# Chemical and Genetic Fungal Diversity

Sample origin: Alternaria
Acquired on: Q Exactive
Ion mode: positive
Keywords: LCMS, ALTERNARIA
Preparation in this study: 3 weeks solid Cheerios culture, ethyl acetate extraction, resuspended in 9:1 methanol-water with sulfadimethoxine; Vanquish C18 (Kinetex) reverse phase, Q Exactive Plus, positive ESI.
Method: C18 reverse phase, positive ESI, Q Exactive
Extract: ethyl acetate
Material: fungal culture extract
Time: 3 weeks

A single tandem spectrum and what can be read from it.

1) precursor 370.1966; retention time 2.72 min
ions = {62.060: (6, "C2H8NO+"), 84.044: (10, "C4H6NO+"), 112.075: 4, 128.070: (100, "C6H10NO2+"), 129.074: 4, 130.086: (23, "C6H12NO2+"), 145.097: (6, "C6H13N2O2+"), 152.070: 3, 153.102: (8, "C8H13N2O+"), 174.076: (24, "C7H12NO4+"), 180.102: (5, "C10H14NO2+"), 196.060: (5, "C9H10NO4+"), 197.092: (5, "C9H13N2O3+"), 197.128: (17, "C10H17N2O2+"), 198.112: (17, "C10H16NO3+"), 215.102: (7, "C9H15N2O4+"), 223.144: (5, "C12H19N2O2+"), 281.149: (6, "C14H21N2O4+ (C3H7NO2 lost)"), 291.133: (5, "C15H19N2O4+ (C2H9NO2 lost)"), 309.144: (14, "C15H21N2O5+ (C2H7NO lost)"), 352.185: (5, "C17H26N3O5+ (H2O lost)"), 370.196: (44, "C17H28N3O6+ precursor")}

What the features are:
1 (370.1966): The ion is C17H28N3O6+. Likely class: Carboxylic acids and derivatives.
